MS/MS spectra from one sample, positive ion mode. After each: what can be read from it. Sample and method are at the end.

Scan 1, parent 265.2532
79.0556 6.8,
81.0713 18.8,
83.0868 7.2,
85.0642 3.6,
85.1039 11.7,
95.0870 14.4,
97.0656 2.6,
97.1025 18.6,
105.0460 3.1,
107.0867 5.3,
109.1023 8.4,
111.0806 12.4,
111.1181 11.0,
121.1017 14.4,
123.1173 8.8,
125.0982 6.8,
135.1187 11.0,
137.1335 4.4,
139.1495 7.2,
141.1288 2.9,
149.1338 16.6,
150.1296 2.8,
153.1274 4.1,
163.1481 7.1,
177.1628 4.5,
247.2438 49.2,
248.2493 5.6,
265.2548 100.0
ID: Composition C18H33O+; not identified further. Class: Fatty Acyls. It comes off at 5.3 min.
Peaks: m/z 79.0556 C6H7+; m/z 81.0713 C6H9+; m/z 83.0868 C6H11+; m/z 95.0870 C7H11+; m/z 97.0656 C6H9O+; m/z 97.1025 C7H13+; m/z 107.0867 C8H11+; m/z 109.1023 C8H13+; m/z 111.0806 C7H11O+; m/z 111.1181 C8H15+; m/z 121.1017 C9H13+; m/z 123.1173 C9H15+; m/z 137.1335 C10H17+; m/z 139.1495 C10H19+; m/z 141.1288 C9H17O+; m/z 149.1338 C11H17+; m/z 153.1274 C10H17O+; m/z 247.2438 C18H31+ (loss of H2O); m/z 265.2548 C18H33O+ precursor

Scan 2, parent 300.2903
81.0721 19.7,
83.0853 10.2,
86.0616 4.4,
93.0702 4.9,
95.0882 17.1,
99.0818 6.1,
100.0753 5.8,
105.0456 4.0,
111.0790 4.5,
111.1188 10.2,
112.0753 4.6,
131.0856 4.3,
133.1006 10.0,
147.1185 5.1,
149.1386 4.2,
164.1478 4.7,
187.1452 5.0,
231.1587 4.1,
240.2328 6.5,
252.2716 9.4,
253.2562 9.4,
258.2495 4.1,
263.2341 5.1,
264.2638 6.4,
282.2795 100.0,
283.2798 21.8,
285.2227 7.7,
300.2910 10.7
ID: Composition C18H38NO2+; not identified further. It comes off at 5.3 min.
Peaks: m/z 83.0853 C6H11+; m/z 93.0702 C7H9+; m/z 99.0818 C6H11O+; m/z 100.0753 C5H10NO+; m/z 147.1185 C11H15+; m/z 240.2328 C15H30NO+ (loss of C3H8O); m/z 282.2795 C18H36NO+ (loss of H2O); m/z 300.2910 C18H38NO2+ precursor

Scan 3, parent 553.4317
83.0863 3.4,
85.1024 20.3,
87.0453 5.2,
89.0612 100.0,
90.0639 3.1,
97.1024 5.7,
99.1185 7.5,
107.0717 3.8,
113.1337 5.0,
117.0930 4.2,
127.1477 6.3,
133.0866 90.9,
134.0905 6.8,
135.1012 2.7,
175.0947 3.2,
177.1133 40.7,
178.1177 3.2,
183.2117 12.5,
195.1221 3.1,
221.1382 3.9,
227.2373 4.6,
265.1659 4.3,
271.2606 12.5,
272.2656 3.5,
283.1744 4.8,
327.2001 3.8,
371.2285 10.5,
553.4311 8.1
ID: C29H61O9+; most likely C29H60O9 as [M+H]+. No structure assigned. Class: Organooxygen compounds. It comes off at 5.5 min.
Peaks: m/z 85.1024 C6H13+; m/z 87.0453 C4H7O2+; m/z 89.0612 C4H9O2+; m/z 97.1024 C7H13+; m/z 113.1337 C8H17+; m/z 133.0866 C6H13O3+; m/z 177.1133 C8H17O4+; m/z 183.2117 C13H27+; m/z 227.2373 C15H31O+; m/z 265.1659 C12H25O6+; m/z 371.2285 C16H35O9+; m/z 553.4311 C29H61O9+ precursor
Candidates for C29H60O9 [M+H]+, with the chance of each: 0.19 CCCCCCCCCCCCCOCCOCCOCCOCCOCCOCCOCCOCCO; 0.05 CC(C)CCCCCCCCCCOCCOCCOCCOCCOCCOCCOCCOCCO; 0.76 not listed

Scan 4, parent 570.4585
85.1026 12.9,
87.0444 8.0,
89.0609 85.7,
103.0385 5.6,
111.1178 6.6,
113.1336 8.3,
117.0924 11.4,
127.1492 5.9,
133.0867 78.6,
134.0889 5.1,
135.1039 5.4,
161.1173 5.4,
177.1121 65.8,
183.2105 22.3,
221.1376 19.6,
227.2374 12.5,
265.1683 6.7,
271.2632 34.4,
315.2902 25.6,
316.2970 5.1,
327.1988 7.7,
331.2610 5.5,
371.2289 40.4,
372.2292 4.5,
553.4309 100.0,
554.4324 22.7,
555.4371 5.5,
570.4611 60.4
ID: C29H64NO9+; most likely C29H60O9 as [M+NH4]+. No structure assigned. Class: Organooxygen compounds. It comes off at 5.5 min.
Peaks: m/z 85.1026 C6H13+; m/z 87.0444 C4H7O2+; m/z 89.0609 C4H9O2+; m/z 111.1178 C8H15+; m/z 113.1336 C8H17+; m/z 117.0924 C6H13O2+; m/z 127.1492 C9H19+; m/z 133.0867 C6H13O3+; m/z 161.1173 C8H17O3+; m/z 227.2374 C15H31O+; m/z 271.2632 C17H35O2+; m/z 371.2289 C16H35O9+; m/z 553.4309 C29H61O9+ (loss of NH3); m/z 570.4611 C29H64NO9+ precursor
Candidates for C29H60O9 [M+NH4]+, with the chance of each: 0.33 CCCCCCCCCCCCCOCCOCCOCCOCCOCCOCCOCCOCCO; 0.07 CC(C)CCCCCCCCCCOCCOCCOCCOCCOCCOCCOCCOCCO; 0.60 not listed

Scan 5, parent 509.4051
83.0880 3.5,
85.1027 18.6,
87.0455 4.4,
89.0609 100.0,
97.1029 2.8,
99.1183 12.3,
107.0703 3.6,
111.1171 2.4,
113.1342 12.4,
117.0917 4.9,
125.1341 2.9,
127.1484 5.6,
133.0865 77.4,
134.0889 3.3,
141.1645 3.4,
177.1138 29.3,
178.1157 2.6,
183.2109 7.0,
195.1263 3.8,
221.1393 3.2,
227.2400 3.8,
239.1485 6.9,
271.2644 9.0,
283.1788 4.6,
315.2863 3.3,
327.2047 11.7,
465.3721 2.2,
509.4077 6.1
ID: C27H57O8+; most likely C27H56O8 as [M+H]+. No structure assigned. Class: Organooxygen compounds. It comes off at 5.5 min.
Peaks: m/z 85.1027 C6H13+; m/z 87.0455 C4H7O2+; m/z 99.1183 C7H15+; m/z 117.0917 C6H13O2+; m/z 127.1484 C9H19+; m/z 183.2109 C13H27+; m/z 271.2644 C17H35O2+; m/z 327.2047 C14H31O8+; m/z 509.4077 C27H57O8+ precursor
Candidates for C27H56O8 [M+H]+, with the chance of each: 0.13 CCCCCCCCCCCCCOCCOCCOCCOCCOCCOCCOCCO; 0.09 CC(C)CCCCCCCCCCOCCOCCOCCOCCOCCOCCOCCO; 0.78 not listed

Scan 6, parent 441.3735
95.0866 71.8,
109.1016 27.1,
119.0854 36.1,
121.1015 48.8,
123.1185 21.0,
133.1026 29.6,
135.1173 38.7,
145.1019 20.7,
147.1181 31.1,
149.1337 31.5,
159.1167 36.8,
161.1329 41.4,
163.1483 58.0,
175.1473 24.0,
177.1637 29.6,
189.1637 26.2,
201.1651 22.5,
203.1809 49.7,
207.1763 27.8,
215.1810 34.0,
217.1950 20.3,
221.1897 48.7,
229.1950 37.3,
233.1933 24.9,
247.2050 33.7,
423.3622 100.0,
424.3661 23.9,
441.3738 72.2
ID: Composition C30H49O2+; not identified further. Class: Prenol lipids. It comes off at 5.5 min.
Peaks: m/z 95.0866 C7H11+; m/z 109.1016 C8H13+; m/z 119.0854 C9H11+; m/z 121.1015 C9H13+; m/z 123.1185 C9H15+; m/z 133.1026 C10H13+; m/z 135.1173 C10H15+; m/z 145.1019 C11H13+; m/z 147.1181 C11H15+; m/z 149.1337 C11H17+; m/z 161.1329 C12H17+; m/z 163.1483 C12H19+; m/z 189.1637 C14H21+; m/z 201.1651 C15H21+; m/z 203.1809 C15H23+; m/z 207.1763 C14H23O+; m/z 215.1810 C16H23+; m/z 423.3622 C30H47O+ (loss of H2O); m/z 441.3738 C30H49O2+ precursor

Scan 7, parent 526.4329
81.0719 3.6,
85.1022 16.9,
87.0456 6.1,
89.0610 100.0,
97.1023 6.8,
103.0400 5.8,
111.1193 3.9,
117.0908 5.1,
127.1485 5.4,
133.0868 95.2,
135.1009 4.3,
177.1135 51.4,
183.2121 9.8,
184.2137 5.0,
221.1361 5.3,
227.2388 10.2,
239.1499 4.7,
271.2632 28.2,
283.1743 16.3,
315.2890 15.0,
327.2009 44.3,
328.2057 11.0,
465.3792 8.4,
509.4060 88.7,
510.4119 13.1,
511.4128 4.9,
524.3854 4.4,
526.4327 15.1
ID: C27H60NO8+; most likely C27H56O8 as [M+NH4]+. No structure assigned. Class: Organooxygen compounds. It comes off at 5.6 min.
Peaks: m/z 85.1022 C6H13+; m/z 97.1023 C7H13+; m/z 103.0400 C4H7O3+; m/z 117.0908 C6H13O2+; m/z 127.1485 C9H19+; m/z 183.2121 C13H27+; m/z 227.2388 C15H31O+; m/z 239.1499 C10H23O6+; m/z 271.2632 C17H35O2+; m/z 465.3792 C25H53O7+ (loss of C2H7NO); m/z 509.4060 C27H57O8+ (loss of NH3); m/z 526.4327 C27H60NO8+ precursor
Candidates for C27H56O8 [M+NH4]+, with the chance of each: 0.23 CCCCCCCCCCCCCOCCOCCOCCOCCOCCOCCOCCO; 0.15 CC(C)CCCCCCCCCCOCCOCCOCCOCCOCCOCCOCCO; 0.62 not listed

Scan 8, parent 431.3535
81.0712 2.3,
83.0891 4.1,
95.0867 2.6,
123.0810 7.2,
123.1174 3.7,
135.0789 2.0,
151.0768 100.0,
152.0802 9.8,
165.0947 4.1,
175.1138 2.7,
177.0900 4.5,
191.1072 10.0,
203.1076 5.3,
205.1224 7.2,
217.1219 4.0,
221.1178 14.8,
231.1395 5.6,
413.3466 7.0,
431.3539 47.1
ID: Composition C28H47O3+; not identified further. Class: Prenol lipids. It comes off at 5.6 min.
Peaks: m/z 123.0810 C8H11O+; m/z 151.0768 C9H11O2+; m/z 191.1072 C12H15O2+; m/z 203.1076 C13H15O2+; m/z 205.1224 C13H17O2+; m/z 221.1178 C13H17O3+; m/z 231.1395 C15H19O2+; m/z 431.3539 C28H47O3+ precursor

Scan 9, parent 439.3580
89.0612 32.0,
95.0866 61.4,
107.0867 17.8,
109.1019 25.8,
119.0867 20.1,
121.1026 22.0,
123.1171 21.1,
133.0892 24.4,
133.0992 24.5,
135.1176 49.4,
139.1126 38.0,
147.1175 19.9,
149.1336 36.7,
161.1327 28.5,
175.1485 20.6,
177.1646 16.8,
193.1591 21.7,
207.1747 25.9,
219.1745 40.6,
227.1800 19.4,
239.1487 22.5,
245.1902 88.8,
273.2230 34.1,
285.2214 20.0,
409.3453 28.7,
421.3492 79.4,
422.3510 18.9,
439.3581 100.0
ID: Composition C30H47O2+; not identified further. It comes off at 5.6 min.
Peaks: m/z 95.0866 C7H11+; m/z 107.0867 C8H11+; m/z 109.1019 C8H13+; m/z 119.0867 C9H11+; m/z 121.1026 C9H13+; m/z 123.1171 C9H15+; m/z 135.1176 C10H15+; m/z 139.1126 C9H15O+; m/z 147.1175 C11H15+; m/z 149.1336 C11H17+; m/z 161.1327 C12H17+; m/z 175.1485 C13H19+; m/z 177.1646 C13H21+; m/z 193.1591 C13H21O+; m/z 207.1747 C14H23O+; m/z 219.1745 C15H23O+; m/z 227.1800 C17H23+; m/z 245.1902 C17H25O+; m/z 273.2230 C19H29O+; m/z 285.2214 C20H29O+; m/z 421.3492 C30H45O+ (loss of H2O); m/z 439.3581 C30H47O2+ precursor

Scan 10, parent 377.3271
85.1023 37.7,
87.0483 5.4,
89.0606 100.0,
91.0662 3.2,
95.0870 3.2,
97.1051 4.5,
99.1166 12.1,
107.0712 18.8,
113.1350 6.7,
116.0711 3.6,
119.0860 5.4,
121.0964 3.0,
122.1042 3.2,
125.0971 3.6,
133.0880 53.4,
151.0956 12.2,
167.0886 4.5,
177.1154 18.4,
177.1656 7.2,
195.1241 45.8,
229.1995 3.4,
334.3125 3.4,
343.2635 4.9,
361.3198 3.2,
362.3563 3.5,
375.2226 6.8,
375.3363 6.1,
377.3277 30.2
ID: C21H45O5+; most likely C21H44O5 as [M+H]+. No structure assigned. Class: Organooxygen compounds. It comes off at 5.7 min.
Peaks: m/z 85.1023 C6H13+; m/z 99.1166 C7H15+; m/z 107.0712 C4H11O3+; m/z 119.0860 C9H11+; m/z 177.1656 C13H21+; m/z 195.1241 C8H19O5+; m/z 377.3277 C21H45O5+ precursor
Candidates for C21H44O5 [M+H]+, with the chance of each: 0.43 2-[2-[2-(2-tridecoxyethoxy)ethoxy]ethoxy]ethanol, CCCCCCCCCCCCCOCCOCCOCCOCCO; 0.05 2-[2-[2-[2-(11-methyldodecoxy)ethoxy]ethoxy]ethoxy]ethanol, CC(C)CCCCCCCCCCOCCOCCOCCOCCO; 0.52 not listed

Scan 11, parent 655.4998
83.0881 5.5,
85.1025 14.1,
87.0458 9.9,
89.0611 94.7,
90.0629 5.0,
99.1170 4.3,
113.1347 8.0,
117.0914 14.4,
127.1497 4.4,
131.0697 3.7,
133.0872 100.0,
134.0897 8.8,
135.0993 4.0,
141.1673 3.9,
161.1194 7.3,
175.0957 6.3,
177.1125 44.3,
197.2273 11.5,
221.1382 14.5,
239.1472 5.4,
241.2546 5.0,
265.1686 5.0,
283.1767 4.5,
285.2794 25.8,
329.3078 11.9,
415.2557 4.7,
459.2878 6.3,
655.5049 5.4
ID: C34H71O11+; most likely C34H70O11 as [M+H]+. No structure assigned. Class: Organooxygen compounds. It comes off at 5.8 min.
Peaks: m/z 85.1025 C6H13+; m/z 89.0611 C4H9O2+; m/z 99.1170 C7H15+; m/z 117.0914 C6H13O2+; m/z 127.1497 C9H19+; m/z 133.0872 C6H13O3+; m/z 177.1125 C8H17O4+; m/z 197.2273 C14H29+; m/z 241.2546 C16H33O+; m/z 283.1767 C12H27O7+; m/z 285.2794 C18H37O2+; m/z 329.3078 C20H41O3+; m/z 415.2557 C18H39O10+; m/z 655.5049 C34H71O11+ precursor
Candidates for C34H70O11 [M+H]+, with the chance of each: 0.47 CCCCCCCCCCCCCCOCCOCCOCCOCCOCCOCCOCCOCCOCCOCCO; 0.53 not listed

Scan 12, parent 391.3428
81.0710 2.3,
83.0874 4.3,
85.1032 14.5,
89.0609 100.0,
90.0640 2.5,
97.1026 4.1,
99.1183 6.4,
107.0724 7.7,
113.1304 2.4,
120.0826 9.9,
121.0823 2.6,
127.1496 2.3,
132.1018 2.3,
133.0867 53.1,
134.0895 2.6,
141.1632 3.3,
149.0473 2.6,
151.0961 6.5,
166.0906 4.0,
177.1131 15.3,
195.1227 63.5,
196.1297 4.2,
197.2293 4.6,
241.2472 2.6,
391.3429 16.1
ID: C22H47O5+; most likely C22H46O5 as [M+H]+. No structure assigned. Class: Organooxygen compounds. It comes off at 6.1 min.
Peaks: m/z 97.1026 C7H13+; m/z 99.1183 C7H15+; m/z 195.1227 C8H19O5+; m/z 391.3429 C22H47O5+ precursor
Candidates for C22H46O5 [M+H]+, with the chance of each: 0.48 2-[2-[2-(2-tetradecoxyethoxy)ethoxy]ethoxy]ethanol, CCCCCCCCCCCCCCOCCOCCOCCOCCO; 0.52 not listed

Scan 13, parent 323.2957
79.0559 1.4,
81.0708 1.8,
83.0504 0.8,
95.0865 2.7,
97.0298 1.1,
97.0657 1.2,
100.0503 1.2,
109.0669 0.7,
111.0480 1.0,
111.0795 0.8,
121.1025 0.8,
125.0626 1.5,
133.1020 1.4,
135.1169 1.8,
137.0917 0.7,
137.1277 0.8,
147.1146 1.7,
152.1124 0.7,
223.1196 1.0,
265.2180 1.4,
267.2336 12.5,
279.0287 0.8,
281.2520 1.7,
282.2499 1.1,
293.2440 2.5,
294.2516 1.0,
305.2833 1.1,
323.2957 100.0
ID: Composition C21H39O2+; not identified further. It comes off at 6.3 min.
Peaks: m/z 81.0708 C6H9+; m/z 83.0504 C5H7O+; m/z 95.0865 C7H11+; m/z 97.0298 C5H5O2+; m/z 97.0657 C6H9O+; m/z 121.1025 C9H13+; m/z 133.1020 C10H13+; m/z 135.1169 C10H15+; m/z 265.2180 C17H29O2+ (loss of C4H10); m/z 267.2336 C17H31O2+ (loss of C4H8); m/z 323.2957 C21H39O2+ precursor

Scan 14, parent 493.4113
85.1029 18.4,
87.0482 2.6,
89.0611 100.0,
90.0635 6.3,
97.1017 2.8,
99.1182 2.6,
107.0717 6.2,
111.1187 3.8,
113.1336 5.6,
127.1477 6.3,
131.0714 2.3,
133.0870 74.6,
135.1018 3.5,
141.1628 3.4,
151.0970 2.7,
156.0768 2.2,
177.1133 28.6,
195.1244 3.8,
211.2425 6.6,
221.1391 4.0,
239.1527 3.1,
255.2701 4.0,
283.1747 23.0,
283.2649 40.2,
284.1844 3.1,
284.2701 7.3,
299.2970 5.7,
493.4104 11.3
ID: C27H57O7+; most likely C27H56O7 as [M+H]+. No structure assigned. Class: Organooxygen compounds. It comes off at 6.3 min.
Peaks: m/z 107.0717 C4H11O3+; m/z 113.1336 C8H17+; m/z 211.2425 C15H31+; m/z 255.2701 C17H35O+; m/z 299.2970 C19H39O2+; m/z 493.4104 C27H57O7+ precursor
Candidates for C27H56O7 [M+H]+, with the chance of each: 0.45 CCCCCCCCCCCCCCCOCCOCCOCCOCCOCCOCCO; 0.55 not listed

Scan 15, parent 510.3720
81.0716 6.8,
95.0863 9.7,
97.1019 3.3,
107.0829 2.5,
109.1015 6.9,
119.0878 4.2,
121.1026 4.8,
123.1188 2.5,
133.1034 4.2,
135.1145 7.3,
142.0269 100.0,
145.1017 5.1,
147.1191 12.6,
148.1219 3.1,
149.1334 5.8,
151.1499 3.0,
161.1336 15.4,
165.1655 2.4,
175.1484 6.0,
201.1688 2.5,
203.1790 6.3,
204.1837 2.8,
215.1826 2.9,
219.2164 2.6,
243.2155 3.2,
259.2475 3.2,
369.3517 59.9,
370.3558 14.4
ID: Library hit: CC(C)CCCC(C)C1CCC2C3CC=C4CC(OP(=O)(O)OCCN)CCC4(C)C3CCC12C; C29H52NO4P; [M+H]+. It comes off at 6.4 min.
Peaks: m/z 95.0863 C7H11+; m/z 97.1019 C7H13+; m/z 109.1015 C8H13+; m/z 121.1026 C9H13+; m/z 142.0269 C2H9NO4P+; m/z 145.1017 C11H13+; m/z 149.1334 C11H17+; m/z 151.1499 C11H19+; m/z 161.1336 C12H17+; m/z 165.1655 C12H21+; m/z 175.1484 C13H19+; m/z 369.3517 C27H45+ from *C1CCC2(C)C(=CCC3C2CCC2(C)C(C(C)CCCC(C)C)CCC32)C1

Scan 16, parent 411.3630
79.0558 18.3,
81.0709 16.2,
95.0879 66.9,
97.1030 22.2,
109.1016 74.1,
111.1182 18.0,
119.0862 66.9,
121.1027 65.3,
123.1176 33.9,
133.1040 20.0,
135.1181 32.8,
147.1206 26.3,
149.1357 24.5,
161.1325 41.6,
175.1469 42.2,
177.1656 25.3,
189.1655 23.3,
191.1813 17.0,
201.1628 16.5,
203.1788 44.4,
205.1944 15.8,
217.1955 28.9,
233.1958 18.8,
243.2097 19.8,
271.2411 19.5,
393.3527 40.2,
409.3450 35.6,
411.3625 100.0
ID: Composition C29H47O+; not identified further. It comes off at 6.5 min.
Peaks: m/z 81.0709 C6H9+; m/z 109.1016 C8H13+; m/z 111.1182 C8H15+; m/z 119.0862 C9H11+; m/z 121.1027 C9H13+; m/z 123.1176 C9H15+; m/z 135.1181 C10H15+; m/z 161.1325 C12H17+; m/z 177.1656 C13H21+; m/z 189.1655 C14H21+; m/z 191.1813 C14H23+; m/z 217.1955 C16H25+; m/z 393.3527 C29H45+ (loss of H2O); m/z 411.3625 C29H47O+ precursor

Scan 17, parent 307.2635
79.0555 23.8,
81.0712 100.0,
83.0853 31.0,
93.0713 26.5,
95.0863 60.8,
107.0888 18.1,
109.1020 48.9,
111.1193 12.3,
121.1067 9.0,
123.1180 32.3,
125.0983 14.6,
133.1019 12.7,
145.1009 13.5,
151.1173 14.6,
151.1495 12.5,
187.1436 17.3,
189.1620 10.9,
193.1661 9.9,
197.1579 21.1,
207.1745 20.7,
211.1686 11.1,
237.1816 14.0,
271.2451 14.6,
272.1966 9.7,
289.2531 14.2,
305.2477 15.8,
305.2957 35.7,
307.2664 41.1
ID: Composition C20H35O2+; not identified further. It comes off at 6.6 min.
Peaks: m/z 79.0555 C6H7+; m/z 81.0712 C6H9+; m/z 83.0853 C6H11+; m/z 93.0713 C7H9+; m/z 95.0863 C7H11+; m/z 109.1020 C8H13+; m/z 123.1180 C9H15+; m/z 133.1019 C10H13+; m/z 151.1495 C11H19+; m/z 207.1745 C14H23O+; m/z 271.2451 C20H31+ (loss of 2 H2O); m/z 289.2531 C20H33O+ (loss of H2O); m/z 307.2664 C20H35O2+ precursor

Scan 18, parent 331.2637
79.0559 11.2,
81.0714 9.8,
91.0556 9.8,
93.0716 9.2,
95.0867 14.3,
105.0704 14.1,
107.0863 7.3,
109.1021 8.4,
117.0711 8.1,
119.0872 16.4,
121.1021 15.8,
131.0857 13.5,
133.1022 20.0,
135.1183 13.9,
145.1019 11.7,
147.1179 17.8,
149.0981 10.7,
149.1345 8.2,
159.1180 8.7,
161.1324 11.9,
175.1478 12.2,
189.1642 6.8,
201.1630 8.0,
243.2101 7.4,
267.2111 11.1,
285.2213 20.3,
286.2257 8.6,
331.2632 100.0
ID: Composition C22H35O2+; not identified further. Class: Fatty Acyls. It comes off at 7.1 min.
Peaks: m/z 91.0556 C7H7+; m/z 95.0867 C7H11+; m/z 105.0704 C8H9+; m/z 107.0863 C8H11+; m/z 109.1021 C8H13+; m/z 117.0711 C9H9+; m/z 119.0872 C9H11+; m/z 121.1021 C9H13+; m/z 131.0857 C10H11+; m/z 133.1022 C10H13+; m/z 135.1183 C10H15+; m/z 145.1019 C11H13+; m/z 147.1179 C11H15+; m/z 159.1180 C12H15+; m/z 189.1642 C14H21+; m/z 267.2111 C20H27+ (loss of C2H8O2); m/z 285.2213 C20H29O+ (loss of C2H6O); m/z 331.2632 C22H35O2+ precursor

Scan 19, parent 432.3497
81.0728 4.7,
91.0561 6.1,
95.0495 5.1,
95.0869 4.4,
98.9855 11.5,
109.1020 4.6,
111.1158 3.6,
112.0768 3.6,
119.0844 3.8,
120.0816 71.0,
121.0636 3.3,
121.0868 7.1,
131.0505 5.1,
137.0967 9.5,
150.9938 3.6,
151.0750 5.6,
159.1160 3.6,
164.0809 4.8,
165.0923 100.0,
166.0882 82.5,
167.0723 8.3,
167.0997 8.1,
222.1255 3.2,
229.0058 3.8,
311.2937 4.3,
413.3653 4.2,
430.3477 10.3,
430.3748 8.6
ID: [M+H]+ of C27H45NO3: N-Stearoyl phenylalanine, CCCCCCCCCCCCCCCCCC(=O)NC(Cc1ccccc1)C(=O)O, or an isomer much like it. Class: Carboxylic acids and derivatives. It comes off at 7.1 min.
Peaks: m/z 95.0495 C6H7O+; m/z 95.0869 C7H11+; m/z 109.1020 C8H13+; m/z 120.0816 C8H10N+; m/z 131.0505 C9H7O+; m/z 137.0967 C9H13O+; m/z 165.0923 C10H13O2+; m/z 166.0882 C9H12NO2+
Candidates for C27H45NO3 [M+H]+, with the chance of each: 0.92 N-Stearoyl phenylalanine, CCCCCCCCCCCCCCCCCC(=O)NC(Cc1ccccc1)C(=O)O; 0.08 not listed

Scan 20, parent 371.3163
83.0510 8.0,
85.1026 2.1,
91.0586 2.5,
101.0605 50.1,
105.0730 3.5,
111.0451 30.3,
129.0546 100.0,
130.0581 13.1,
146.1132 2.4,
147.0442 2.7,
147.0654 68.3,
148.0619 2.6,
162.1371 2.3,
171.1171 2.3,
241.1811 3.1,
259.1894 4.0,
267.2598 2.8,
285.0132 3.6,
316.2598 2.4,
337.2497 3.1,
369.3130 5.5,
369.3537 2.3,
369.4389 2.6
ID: [M+H]+ of C22H42O4. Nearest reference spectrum Di(2-ethylhexyl) adipate, CCCCC(CC)COC(=O)CCCCC(=O)OCC(CC)CCCC; the fit is partial, so an isomer is as likely. Belongs to Lipids and lipid-like molecules / Fatty Acyls. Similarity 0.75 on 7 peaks. It comes off at 7.4 min.
Peaks: m/z 101.0605 C5H9O2+; m/z 111.0451 C6H7O2+; m/z 129.0546 C6H9O3+; m/z 147.0654 C6H11O4+; m/z 241.1811 C14H25O3+

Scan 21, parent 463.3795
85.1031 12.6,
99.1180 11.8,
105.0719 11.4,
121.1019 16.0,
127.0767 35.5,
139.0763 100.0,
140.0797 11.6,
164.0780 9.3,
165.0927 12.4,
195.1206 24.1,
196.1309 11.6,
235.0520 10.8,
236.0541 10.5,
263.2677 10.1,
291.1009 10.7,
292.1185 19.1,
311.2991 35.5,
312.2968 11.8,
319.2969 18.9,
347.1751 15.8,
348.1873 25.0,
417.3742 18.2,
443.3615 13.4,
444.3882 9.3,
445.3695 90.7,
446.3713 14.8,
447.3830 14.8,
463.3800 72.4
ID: Composition C29H51O4+; not identified further. It comes off at 7.5 min.
Peaks: m/z 99.1180 C7H15+; m/z 121.1019 C9H13+; m/z 127.0767 C7H11O2+; m/z 139.0763 C8H11O2+; m/z 165.0927 C10H13O2+; m/z 417.3742 C28H49O2+ (loss of CH2O2); m/z 445.3695 C29H49O3+ (loss of H2O); m/z 463.3800 C29H51O4+ precursor
Candidates for C29H50O4 [M+H]+, with the chance of each: 0.10 (3beta,22R,23R,24S)-3,22,23-Trihydroxystigmastan-6-one, CCC(C(C)C)C(O)C(O)C(C)C1CCC2C3CC(=O)C4CC(O)CCC4(C)C3CCC12C; 0.03 2-hexyl-3-hydroxy-5-phenylmethoxyhexadecanoic acid, CCCCCCCCCCCC(CC(O)C(CCCCCC)C(=O)O)OCc1ccccc1; 0.87 not listed

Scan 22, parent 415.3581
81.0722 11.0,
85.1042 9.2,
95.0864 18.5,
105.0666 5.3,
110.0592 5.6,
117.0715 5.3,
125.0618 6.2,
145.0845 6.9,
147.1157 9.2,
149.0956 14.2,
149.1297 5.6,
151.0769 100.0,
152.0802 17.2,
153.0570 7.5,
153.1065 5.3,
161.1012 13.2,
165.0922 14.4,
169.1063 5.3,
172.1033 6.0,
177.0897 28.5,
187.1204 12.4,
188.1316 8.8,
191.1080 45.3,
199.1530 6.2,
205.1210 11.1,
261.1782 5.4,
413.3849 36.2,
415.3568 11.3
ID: Composition C28H47O2+; not identified further. Class: Prenol lipids. It comes off at 8.3 min.
Peaks: m/z 95.0864 C7H11+; m/z 117.0715 C9H9+; m/z 151.0769 C9H11O2+; m/z 165.0922 C10H13O2+; m/z 191.1080 C12H15O2+; m/z 415.3568 C28H47O2+ precursor
Candidates for C28H46O2 [M+H]+, with the chance of each: 0.09 CC(C)=CCCC(C)CCCC(C)CCCC1(C)CCc2cc(O)c(C)c(C)c2O1; 0.09 dehydro-gamma-tocopherol, Cc1c(O)cc2c(c1C)OC(C)(CCCC(C)CCCC(C)CCCC(C)C)C=C2; 0.09 CC(=CCCC1(C)CCc2cc(O)c(C)c(C)c2O1)CCCC(C)CCCC(C)C; 0.05 CC(=CCCC(C)CCCC1(C)CCc2cc(O)c(C)c(C)c2O1)CCCC(C)C; 0.04 CC(=CCCC(C)CCCC1(C)CCc2c(C)c(O)cc(C)c2O1)CCCC(C)C; 0.64 not listed

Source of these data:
Organism or sample type: Homo sapiens
Mass spectrometer: maXis
Preparation in this study: Fecal extracts analysed by untargeted LC-MS/MS on a Bruker maXis qTOF mass spectrometer.
Study design: Fecal samples from American Gut participants were profiled by untargeted LC-MS/MS to demonstrate feature-based molecular networking. Participants are grouped by how many types of plants they eat per week, and other lifestyle factors are recorded.
Method: maXis qTOF LC-MS/MS
Plant types per week: fewer than 5
Material: feces
Study: Feature-Based Molecular Networking Workshop - American Gut subset with metadata for plant consumption
